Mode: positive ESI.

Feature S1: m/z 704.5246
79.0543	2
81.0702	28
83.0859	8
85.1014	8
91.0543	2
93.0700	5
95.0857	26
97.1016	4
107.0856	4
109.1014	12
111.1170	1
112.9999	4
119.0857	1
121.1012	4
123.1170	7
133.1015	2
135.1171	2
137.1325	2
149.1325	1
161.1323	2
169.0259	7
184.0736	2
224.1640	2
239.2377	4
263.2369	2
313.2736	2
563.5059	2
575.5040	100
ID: The ion is C38H75NO8P+. Likely class: Glycerophospholipids. (p = 1.00). Elutes at 325 s.
Peaks:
- 81.0702 C6H9+
- 83.0859 C6H11+
- 85.1014 C6H13+
- 93.0700 C7H9+
- 95.0857 C7H11+
- 97.1016 C7H13+
- 107.0856 C8H11+
- 109.1014 C8H13+
- 123.1170 C9H15+
- 169.0259 C4H10O5P+
- 575.5040 C37H67O4+

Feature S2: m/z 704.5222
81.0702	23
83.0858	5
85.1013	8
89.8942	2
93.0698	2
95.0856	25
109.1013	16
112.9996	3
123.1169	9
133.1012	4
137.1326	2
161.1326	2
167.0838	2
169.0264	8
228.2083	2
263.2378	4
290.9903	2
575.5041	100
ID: The ion is C38H75NO8P+. Likely class: Glycerophospholipids. (p = 1.00). Elutes at 355 s.
Peaks:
- 81.0702 C6H9+
- 83.0858 C6H11+
- 85.1013 C6H13+
- 95.0856 C7H11+
- 109.1013 C8H13+
- 123.1169 C9H15+
- 169.0264 C4H10O5P+
- 263.2378 C18H31O+
- 575.5041 C37H67O4+

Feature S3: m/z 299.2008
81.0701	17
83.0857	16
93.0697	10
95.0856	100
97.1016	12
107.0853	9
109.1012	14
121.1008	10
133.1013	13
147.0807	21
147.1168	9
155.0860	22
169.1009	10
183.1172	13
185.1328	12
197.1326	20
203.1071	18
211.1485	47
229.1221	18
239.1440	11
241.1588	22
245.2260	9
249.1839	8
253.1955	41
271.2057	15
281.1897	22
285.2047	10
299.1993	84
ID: The ion is C20H27O2+. (p = 1.00). Elutes at 317 s.
Peaks:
- 81.0701 C6H9+
- 83.0857 C6H11+
- 93.0697 C7H9+
- 95.0856 C7H11+
- 97.1016 C7H13+
- 107.0853 C8H11+
- 109.1012 C8H13+
- 121.1008 C9H13+
- 133.1013 C10H13+
- 147.0807 C10H11O+
- 147.1168 C11H15+
- 155.0860 C12H11+
- 169.1009 C13H13+
- 183.1172 C14H15+
- 185.1328 C14H17+
- 197.1326 C15H17+
- 203.1071 C13H15O2+ (C7H12 lost)
- 211.1485 C16H19+ (C4H8O2 lost)
- 229.1221 C15H17O2+ (C5H10 lost)
- 239.1440 C17H19O+ (C3H8O lost)
- 241.1588 C17H21O+ (C3H6O lost)
- 253.1955 C19H25+ (CH2O2 lost)
- 271.2057 C19H27O+ (CO lost)
- 281.1897 C20H25O+ (H2O lost)
- 299.1993 C20H27O2+ precursor

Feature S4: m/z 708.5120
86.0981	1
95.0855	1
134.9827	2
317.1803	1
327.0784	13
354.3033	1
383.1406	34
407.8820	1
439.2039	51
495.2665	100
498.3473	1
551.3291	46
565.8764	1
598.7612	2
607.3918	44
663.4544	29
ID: No annotation. Elutes at 450 s.

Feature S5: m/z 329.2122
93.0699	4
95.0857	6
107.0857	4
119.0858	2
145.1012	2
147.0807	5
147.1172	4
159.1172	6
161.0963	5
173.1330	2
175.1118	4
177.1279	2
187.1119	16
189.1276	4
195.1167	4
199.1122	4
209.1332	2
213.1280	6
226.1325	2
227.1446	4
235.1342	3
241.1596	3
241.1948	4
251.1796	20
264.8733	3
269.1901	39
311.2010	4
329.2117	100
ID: The ion is C21H29O3+. (p = 1.00). Elutes at 319 s.
Peaks:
- 93.0699 C7H9+
- 95.0857 C7H11+
- 107.0857 C8H11+
- 119.0858 C9H11+
- 145.1012 C11H13+
- 147.0807 C10H11O+
- 147.1172 C11H15+
- 159.1172 C12H15+
- 161.0963 C11H13O+
- 173.1330 C13H17+
- 175.1118 C12H15O+
- 177.1279 C12H17O+
- 187.1119 C13H15O+
- 189.1276 C13H17O+
- 195.1167 C15H15+
- 199.1122 C14H15O+
- 209.1332 C16H17+
- 213.1280 C15H17O+
- 241.1596 C17H21O+ (C4H8O2 lost)
- 241.1948 C18H25+ (C3H4O3 lost)
- 251.1796 C19H23+ (C2H6O3 lost)
- 269.1901 C19H25O+ (C2H4O2 lost)
- 311.2010 C21H27O2+ (H2O lost)
- 329.2117 C21H29O3+ precursor

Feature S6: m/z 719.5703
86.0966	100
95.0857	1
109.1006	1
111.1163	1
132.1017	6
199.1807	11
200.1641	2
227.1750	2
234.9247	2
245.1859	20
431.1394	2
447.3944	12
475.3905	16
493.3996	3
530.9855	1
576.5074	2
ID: Unassigned. Elutes at 363 s.

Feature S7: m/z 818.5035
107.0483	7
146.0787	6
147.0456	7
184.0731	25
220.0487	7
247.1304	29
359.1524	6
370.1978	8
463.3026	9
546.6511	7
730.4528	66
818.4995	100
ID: Not annotated. Elutes at 332 s.

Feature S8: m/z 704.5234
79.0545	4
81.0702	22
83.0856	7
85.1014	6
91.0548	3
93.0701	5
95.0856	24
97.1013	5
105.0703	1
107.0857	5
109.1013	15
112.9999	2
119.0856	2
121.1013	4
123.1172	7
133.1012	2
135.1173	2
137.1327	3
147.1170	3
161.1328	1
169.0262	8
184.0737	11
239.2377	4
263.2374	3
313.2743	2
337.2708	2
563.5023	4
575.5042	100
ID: The ion is C38H75NO8P+. Likely class: Glycerophospholipids. (p = 1.00). Elutes at 330 s.
Peaks:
- 79.0545 C6H7+
- 81.0702 C6H9+
- 83.0856 C6H11+
- 85.1014 C6H13+
- 93.0701 C7H9+
- 95.0856 C7H11+
- 97.1013 C7H13+
- 107.0857 C8H11+
- 109.1013 C8H13+
- 121.1013 C9H13+
- 123.1172 C9H15+
- 169.0262 C4H10O5P+
- 184.0737 C5H15NO4P+
- 575.5042 C37H67O4+

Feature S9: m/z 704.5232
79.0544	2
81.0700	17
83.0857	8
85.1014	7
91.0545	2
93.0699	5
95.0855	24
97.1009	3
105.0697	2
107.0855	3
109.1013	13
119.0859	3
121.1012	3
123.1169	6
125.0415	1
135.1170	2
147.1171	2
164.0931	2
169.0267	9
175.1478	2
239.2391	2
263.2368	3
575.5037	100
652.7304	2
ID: The ion is C38H75NO8P+. Likely class: Glycerophospholipids. (p = 1.00). Elutes at 349 s.
Peaks:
- 81.0700 C6H9+
- 83.0857 C6H11+
- 85.1014 C6H13+
- 93.0699 C7H9+
- 95.0855 C7H11+
- 109.1013 C8H13+
- 123.1169 C9H15+
- 169.0267 C4H10O5P+
- 575.5037 C37H67O4+

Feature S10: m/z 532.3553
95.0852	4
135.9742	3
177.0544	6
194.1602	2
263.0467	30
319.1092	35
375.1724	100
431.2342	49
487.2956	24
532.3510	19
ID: C31H51NO4P+ fits the precursor and fragments; [M+H]+ of C31H50NO4P. Structure not assigned. Elutes at 349 s.
Peaks:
- 95.0852 C7H11+
- 263.0467 C13H12O4P+
- 319.1092 C17H20O4P+
- 375.1724 C21H28O4P+
- 431.2342 C25H36O4P+
- 487.2956 C29H44O4P+ (C2H7N lost)
- 532.3510 C31H51NO4P+ precursor

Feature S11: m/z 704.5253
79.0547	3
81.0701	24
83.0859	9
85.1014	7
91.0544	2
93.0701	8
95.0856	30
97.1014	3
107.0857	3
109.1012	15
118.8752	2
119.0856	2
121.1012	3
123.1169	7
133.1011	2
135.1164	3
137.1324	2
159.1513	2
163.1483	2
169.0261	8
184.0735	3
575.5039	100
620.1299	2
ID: The ion is C38H75NO8P+. Likely class: Glycerophospholipids. (p = 1.00). Elutes at 316 s.
Peaks:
- 81.0701 C6H9+
- 83.0859 C6H11+
- 85.1014 C6H13+
- 93.0701 C7H9+
- 95.0856 C7H11+
- 109.1012 C8H13+
- 123.1169 C9H15+
- 169.0261 C4H10O5P+
- 575.5039 C37H67O4+

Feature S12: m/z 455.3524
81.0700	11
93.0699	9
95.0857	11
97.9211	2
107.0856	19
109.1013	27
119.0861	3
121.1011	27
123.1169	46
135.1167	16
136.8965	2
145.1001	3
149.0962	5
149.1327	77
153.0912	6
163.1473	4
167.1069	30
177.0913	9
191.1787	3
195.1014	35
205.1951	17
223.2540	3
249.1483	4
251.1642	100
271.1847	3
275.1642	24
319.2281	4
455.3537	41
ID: The ion is C30H47O3+. (p = 1.00). Elutes at 368 s.
Peaks:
- 81.0700 C6H9+
- 93.0699 C7H9+
- 95.0857 C7H11+
- 107.0856 C8H11+
- 109.1013 C8H13+
- 121.1011 C9H13+
- 123.1169 C9H15+
- 135.1167 C10H15+
- 149.0962 C10H13O+
- 149.1327 C11H17+
- 153.0912 C9H13O2+
- 163.1473 C12H19+
- 167.1069 C10H15O2+
- 177.0913 C11H13O2+
- 195.1014 C11H15O3+
- 205.1951 C15H25+
- 249.1483 C15H21O3+
- 251.1642 C15H23O3+
- 275.1642 C17H23O3+
- 319.2281 C20H31O3+
- 455.3537 C30H47O3+ precursor

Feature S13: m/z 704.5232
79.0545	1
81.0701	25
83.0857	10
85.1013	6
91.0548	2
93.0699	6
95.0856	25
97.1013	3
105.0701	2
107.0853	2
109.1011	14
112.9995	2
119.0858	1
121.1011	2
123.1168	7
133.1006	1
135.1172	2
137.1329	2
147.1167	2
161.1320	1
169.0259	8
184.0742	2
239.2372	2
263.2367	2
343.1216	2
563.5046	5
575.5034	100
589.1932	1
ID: The ion is C38H75NO8P+. Likely class: Glycerophospholipids. (p = 1.00). Elutes at 318 s.
Peaks:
- 81.0701 C6H9+
- 83.0857 C6H11+
- 85.1013 C6H13+
- 93.0699 C7H9+
- 95.0856 C7H11+
- 109.1011 C8H13+
- 123.1168 C9H15+
- 169.0259 C4H10O5P+
- 563.5046 C36H67O4+
- 575.5034 C37H67O4+

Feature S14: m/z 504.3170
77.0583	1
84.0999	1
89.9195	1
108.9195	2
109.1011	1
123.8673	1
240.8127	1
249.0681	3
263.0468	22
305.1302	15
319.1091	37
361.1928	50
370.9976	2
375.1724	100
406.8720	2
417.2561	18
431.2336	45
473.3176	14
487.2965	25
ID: No confident match or formula. Elutes at 356 s.

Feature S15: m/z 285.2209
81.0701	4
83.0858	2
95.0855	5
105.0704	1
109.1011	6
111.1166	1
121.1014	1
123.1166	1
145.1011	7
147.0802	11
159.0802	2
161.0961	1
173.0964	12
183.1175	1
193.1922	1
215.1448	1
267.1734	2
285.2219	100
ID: The ion is C20H29O+. Likely class: Prenol lipids. (p = 0.98). Elutes at 326 s.
Peaks:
- 81.0701 C6H9+
- 83.0858 C6H11+
- 95.0855 C7H11+
- 105.0704 C8H9+
- 109.1011 C8H13+
- 111.1166 C8H15+
- 121.1014 C9H13+
- 123.1166 C9H15+
- 145.1011 C11H13+
- 147.0802 C10H11O+
- 159.0802 C11H11O+
- 161.0961 C11H13O+
- 173.0964 C12H13O+
- 183.1175 C14H15+
- 285.2219 C20H29O+ precursor

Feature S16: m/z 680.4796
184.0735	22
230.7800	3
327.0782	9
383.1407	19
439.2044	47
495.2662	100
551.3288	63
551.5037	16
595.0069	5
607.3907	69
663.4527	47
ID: The ion is C42H67NO4P+. Likely class: Organic phosphoric acids and derivatives. (p = 0.91). Elutes at 462 s.
Peaks:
- 184.0735 C5H15NO4P+
- 327.0782 C18H16O4P+
- 383.1407 C22H24O4P+
- 439.2044 C26H32O4P+
- 495.2662 C30H40O4P+
- 551.3288 C34H48O4P+
- 607.3907 C38H56O4P+ (C4H11N lost)
- 663.4527 C42H64O4P+ (NH3 lost)

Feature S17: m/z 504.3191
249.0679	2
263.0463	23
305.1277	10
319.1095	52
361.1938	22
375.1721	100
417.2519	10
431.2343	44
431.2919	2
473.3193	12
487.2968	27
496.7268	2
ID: Unknown. Elutes at 357 s.

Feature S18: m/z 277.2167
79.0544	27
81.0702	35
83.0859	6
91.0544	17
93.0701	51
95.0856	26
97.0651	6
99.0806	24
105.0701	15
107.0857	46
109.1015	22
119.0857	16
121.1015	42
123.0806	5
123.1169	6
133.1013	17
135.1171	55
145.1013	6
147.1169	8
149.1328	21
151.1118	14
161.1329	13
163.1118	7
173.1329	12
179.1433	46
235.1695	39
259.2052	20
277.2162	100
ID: The ion is C18H29O2+. Possibly formed in the source. (p = 1.00). Elutes at 315 s.
Peaks:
- 79.0544 C6H7+
- 81.0702 C6H9+
- 83.0859 C6H11+
- 91.0544 C7H7+
- 93.0701 C7H9+
- 95.0856 C7H11+
- 97.0651 C6H9O+
- 99.0806 C6H11O+
- 105.0701 C8H9+
- 107.0857 C8H11+
- 109.1015 C8H13+
- 119.0857 C9H11+
- 121.1015 C9H13+
- 123.0806 C8H11O+
- 123.1169 C9H15+
- 133.1013 C10H13+
- 135.1171 C10H15+
- 145.1013 C11H13+
- 147.1169 C11H15+
- 149.1328 C11H17+
- 151.1118 C10H15O+
- 161.1329 C12H17+
- 163.1118 C11H15O+
- 173.1329 C13H17+
- 179.1433 C12H19O+ (C6H10O lost)
- 235.1695 C15H23O2+ (C3H6 lost)
- 259.2052 C18H27O+ (H2O lost)
- 277.2162 C18H29O2+ precursor

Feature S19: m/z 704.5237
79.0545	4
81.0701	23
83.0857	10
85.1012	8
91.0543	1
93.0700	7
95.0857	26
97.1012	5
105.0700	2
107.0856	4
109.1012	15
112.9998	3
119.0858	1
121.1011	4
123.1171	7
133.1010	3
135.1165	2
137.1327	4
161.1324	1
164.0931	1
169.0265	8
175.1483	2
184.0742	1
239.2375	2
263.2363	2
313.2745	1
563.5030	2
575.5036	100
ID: The ion is C38H75NO8P+. Likely class: Glycerophospholipids. (p = 1.00). Elutes at 334 s.
Peaks:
- 79.0545 C6H7+
- 81.0701 C6H9+
- 83.0857 C6H11+
- 85.1012 C6H13+
- 93.0700 C7H9+
- 95.0857 C7H11+
- 97.1012 C7H13+
- 109.1012 C8H13+
- 121.1011 C9H13+
- 123.1171 C9H15+
- 169.0265 C4H10O5P+
- 575.5036 C37H67O4+

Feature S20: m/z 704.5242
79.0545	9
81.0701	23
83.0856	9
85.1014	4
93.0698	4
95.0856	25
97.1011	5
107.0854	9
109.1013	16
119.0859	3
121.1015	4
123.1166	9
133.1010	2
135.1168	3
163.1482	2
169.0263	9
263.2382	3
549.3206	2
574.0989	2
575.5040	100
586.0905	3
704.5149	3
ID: The ion is C38H75NO8P+. Likely class: Glycerophospholipids. (p = 1.00). Elutes at 343 s.
Peaks:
- 79.0545 C6H7+
- 81.0701 C6H9+
- 83.0856 C6H11+
- 85.1014 C6H13+
- 93.0698 C7H9+
- 95.0856 C7H11+
- 97.1011 C7H13+
- 107.0854 C8H11+
- 109.1013 C8H13+
- 123.1166 C9H15+
- 169.0263 C4H10O5P+
- 575.5040 C37H67O4+
- 704.5149 C38H75NO8P+ precursor

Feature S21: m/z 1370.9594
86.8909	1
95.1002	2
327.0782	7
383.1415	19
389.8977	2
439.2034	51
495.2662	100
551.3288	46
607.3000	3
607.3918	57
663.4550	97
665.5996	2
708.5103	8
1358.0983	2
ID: Unknown. Elutes at 453 s.

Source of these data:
Organism or sample type: Cucumis melo
Acquired on: Q Exactive
Material: root
Treatment: Bacillus FZB42
Dataset: bacterized plants
Accession: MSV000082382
